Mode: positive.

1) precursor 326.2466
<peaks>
159.0669,135 (C10H9NO+•)
160.0733,30
172.0749,245 (C11H10NO+ (C11H22 lost))
173.0810,58
174.0881,6
183.0674,6
184.0739,21
185.0818,19
186.0901,18 (C12H12NO+ (C10H20 lost))
186.2219,15
198.0901,28 (C13H12NO+ (C9H20 lost))
199.0942,20
200.1059,20 (C13H14NO+ (C9H18 lost))
214.1221,12 (C14H16NO+ (C8H16 lost))
324.2322,55
326.2469,999 (C22H32NO+ precursor)
</peaks>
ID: C22H32NO+; most likely C22H31NO as [M+H]+. No structure assigned. Estimated probability 0.97. Elutes at 449 s.
Chance of each structure for C22H31NO [M+H]+: 2-[(E)-tridec-4-enyl]-1H-quinolin-4-one, CCCCCCCCC=CCCCc1cc(=O)c2ccccc2[nH]1 (30%) | something else (70%)

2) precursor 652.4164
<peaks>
71.0869,33
81.0703,26
111.1178,30
130.0533,24
135.1157,82 (C10H15+)
153.1286,146
165.0950,25
171.1359,22
181.1235,26
199.1329,202 (C11H19O3+)
217.1419,25
239.2370,66 (C16H31O+)
255.1587,108 (C14H23O4+)
256.1560,22
396.1776,27
511.3999,999 (C30H55O6+ (C2H8NO4P lost))
512.4052,276
513.4037,48
</peaks>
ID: The ion is C32H63NO10P+. Class: Glycerophospholipids. Estimated probability 0.98. Elutes at 455 s.

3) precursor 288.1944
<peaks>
88.0771,9
146.0580,21
147.0663,36
159.0698,11
175.0157,17
175.0620,299 (C10H9NO2+•)
176.0661,71
185.0528,9
186.0543,17
186.0910,15 (C12H12NO+ (C6H14O lost))
187.0571,34
188.0704,93 (C11H10NO2+ (C7H16 lost))
189.0773,42 (C11H11NO2+•)
202.0853,10
203.0870,9
216.1032,8
286.1797,28
288.1946,999 (C18H26NO2+ precursor)
</peaks>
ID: The ion is C18H26NO2+. Estimated probability 1.00. Elutes at 457 s.

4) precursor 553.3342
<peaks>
169.0466,35 (C6H10NaO4+)
187.0570,46 (C6H12NaO5+)
211.1295,325 (C10H20NaO3+)
212.1338,33
237.1443,7
296.2000,11
357.1887,245
358.1904,51
407.2763,309 (C22H40NaO5+ (C6H10O4 lost))
408.2815,74
409.2881,23
553.3345,999 (C28H50NaO9+ precursor)
</peaks>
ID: C28H50NaO9+; most likely C28H50O9 as [M+Na]+. No structure assigned. Estimated probability 0.99. Elutes at 464 s.
Chance of each structure for C28H50O9 [M+Na]+: CCCCCCC=CCC(CC(=O)OC(CCCCCCC)CC(=O)O)OC1OC(C)C(O)C(O)C1O (12%) | CCCCCCCC=CC(CC(=O)O)OC(=O)CC(CCCCCCC)OC1OC(C)C(O)C(O)C1O (in silico) (11%) | something else (77%)

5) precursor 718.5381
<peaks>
83.0842,27
109.1006,46 (C8H13+)
121.1016,48 (C9H13+)
135.1163,35
151.1475,25
153.0989,25
163.1516,38
184.0714,32
239.1059,26
240.2395,27
265.2530,84 (C18H33O+)
282.2805,41
382.4275,32
575.4990,103 (C37H67O4+ (C2H10NO4P lost))
577.5184,999 (C37H69O4+ (C2H8NO4P lost))
578.5216,440
579.5270,65
580.5391,43
</peaks>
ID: Fragments are those of a phosphatidylethanolamine. Mass fits PE 34:1, C39H76NO8P, as [M+H]+. Elutes at 499 s.

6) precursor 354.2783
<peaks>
159.0673,56 (C10H9NO+•)
160.0724,7
172.0745,125 (C11H10NO+ (C13H26 lost))
173.0808,20
186.0912,24 (C12H12NO+ (C12H24 lost))
187.0940,6
214.1216,8 (C14H16NO+ (C10H20 lost))
228.1387,6
354.2780,999 (C24H36NO+ precursor)
</peaks>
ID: C24H36NO+; most likely C24H35NO as [M+H]+. No structure assigned. Estimated probability 0.99. Elutes at 500 s.
Chance of each structure for C24H35NO [M+H]+: CCCCCCCCC=CCCCCCc1cc(=O)c2ccccc2[nH]1 (in silico) (12%) | something else (88%)

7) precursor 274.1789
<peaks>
129.0658,53
137.0978,111
143.1071,48 (C8H15O2+ (C9H9N lost))
147.0678,69 (C9H9NO+•)
158.0593,61 (C10H8NO+ (C7H16O lost))
160.0747,52 (C10H10NO+ (C7H14O lost))
161.1261,48
172.0691,47
173.0803,49
175.0612,539 (C10H9NO2+•)
188.0703,78 (C11H10NO2+ (C6H14 lost))
189.0763,130
202.0854,48 (C12H12NO2+ (C5H12 lost))
202.1056,68
211.1140,50
232.0618,126
256.1343,70
274.1786,999 (C17H24NO2+ precursor)
</peaks>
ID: C17H24NO2+; most likely C17H23NO2 as [M+H]+. No structure assigned. Estimated probability 0.91. Elutes at 512 s.

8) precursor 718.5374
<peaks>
69.0702,35
83.0851,28
85.1023,29
95.0858,39
97.1056,44
109.1017,59 (C8H13+)
123.1161,54 (C9H15+)
221.2272,29
239.2362,36
240.2386,28
265.2559,63
339.2922,43
575.5051,159
576.5072,54
577.5182,999 (C37H69O4+ (C2H8NO4P lost))
578.5253,424 (C33H73NO4P+ (C6H4O4 lost))
579.5313,112
718.5378,29 (C39H77NO8P+ precursor)
</peaks>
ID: Fragments are those of a phosphatidylethanolamine. Mass fits PE 34:1, C39H76NO8P, as [M+H]+. Elutes at 552 s.

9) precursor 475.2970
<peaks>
57.0717,21
147.1160,29
251.0464,877 (C12H12O4P+)
252.0499,143
307.1087,999 (C16H20O4P+ (C12H24 lost))
308.1118,162
309.1135,39
363.1715,915 (C20H28O4P+ (C8H16 lost))
364.1758,211
365.1785,37
419.2342,96 (C24H36O4P+ (C4H8 lost))
420.2390,20
</peaks>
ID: C28H44O4P+; most likely C28H43O4P as [M+H]+. No structure assigned. Estimated probability 0.90. Elutes at 606 s.
Chance of each structure for C28H43O4P [M+H]+: bis(2,4-ditert-butylphenyl) hydrogen phosphate, CC(C)(C)c1ccc(OP(=O)(O)Oc2ccc(C(C)(C)C)cc2C(C)(C)C)c(C(C)(C)C)c1 (30%) | bis(2,6-ditert-butylphenyl) hydrogen phosphate, CC(C)(C)c1cccc(C(C)(C)C)c1OP(=O)(O)Oc1c(C(C)(C)C)cccc1C(C)(C)C (7%) | CC(C)(C)CC(C)(C)c1ccc(OP(=O)(O)Oc2ccc(C(C)(C)CC(C)(C)C)cc2)cc1 (4%) | bis(3,5-ditert-butylphenyl) hydrogen phosphate, CC(C)(C)c1cc(OP(=O)(O)Oc2cc(C(C)(C)C)cc(C(C)(C)C)c2)cc(C(C)(C)C)c1 (3%) | something else (56%)

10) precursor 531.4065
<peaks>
69.0712,25
71.0851,47 (C5H11+)
73.0281,69 (C3H5O2+)
83.0862,25
85.1011,90 (C6H13+)
97.1022,57
105.0001,999 (C3H5O2S+)
106.0023,58
106.9959,41
111.1163,62 (C8H15+)
113.1327,42 (C8H17+)
123.0106,104 (C3H7O3S+)
127.1482,26
159.0105,51 (C6H7O3S+)
177.0196,65
273.1845,73 (C18H25O2+)
307.1103,35
345.2077,145 (C18H33O4S+ (C12H26O lost))
</peaks>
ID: C30H59O5S+; most likely C30H58O5S as [M+H]+. No structure assigned. Estimated probability 0.97. Elutes at 646 s.
Chance of each structure for C30H58O5S [M+H]+: Didodecyl 3,3'-sulphinylbispropionate, CCCCCCCCCCCCOC(=O)CC[S+]([O-])CCC(=O)OCCCCCCCCCCCC (44%) | CCCCCCCCCCCCOC(=O)CCSCCC(=O)OCCCCCCC(O)CCCCC (4%) | CCCCCCCCCCCCOC(=O)CCSCC(O)C(=O)OCCCCCCCCCCCC (3%) | CCCCCCCCCCCCOC(=O)CCSCCC(=O)OCCCCCCCCCCCCO (in silico) (3%) | something else (46%)

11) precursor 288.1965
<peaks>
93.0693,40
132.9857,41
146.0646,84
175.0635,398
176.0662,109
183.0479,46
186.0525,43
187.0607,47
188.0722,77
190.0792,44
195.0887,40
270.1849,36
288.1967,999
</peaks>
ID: Unassigned. Elutes at 694 s.

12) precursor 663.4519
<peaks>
309.1653,30
315.1816,33
383.1409,100 (C22H24O4P+)
392.8814,30
439.2033,236 (C26H32O4P+)
440.1793,57
440.2109,131 (C26H33O4P+•)
495.2630,999 (C30H40O4P+ (C12H24 lost))
496.2686,381
497.2697,58
498.2730,38
551.3259,995 (C34H48O4P+ (C8H16 lost))
552.3329,213 (C34H49O4P+•)
553.3267,127
607.3903,455 (C38H56O4P+ (C4H8 lost))
608.3894,258
609.4095,36
663.4545,193 (C42H64O4P+ precursor)
</peaks>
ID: Neutral formula C42H63O4P ([M+H]+); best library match Tris(2,4-di-tert-butylphenyl)phosphate, SMILES CC(C)(C)c1ccc(OP(=O)(Oc2ccc(C(C)(C)C)cc2C(C)(C)C)Oc2ccc(C(C)(C)C)cc2C(C)(C)C)c(C(C)(C)C)c1. Elutes at 726 s.

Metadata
Organism or sample type: Pseudomonas aeruginosa
Instrument: impact
Time: 72 h
Medium: LB
Strain: PAO1
Setting: static 24-well plate, 37 C
Project: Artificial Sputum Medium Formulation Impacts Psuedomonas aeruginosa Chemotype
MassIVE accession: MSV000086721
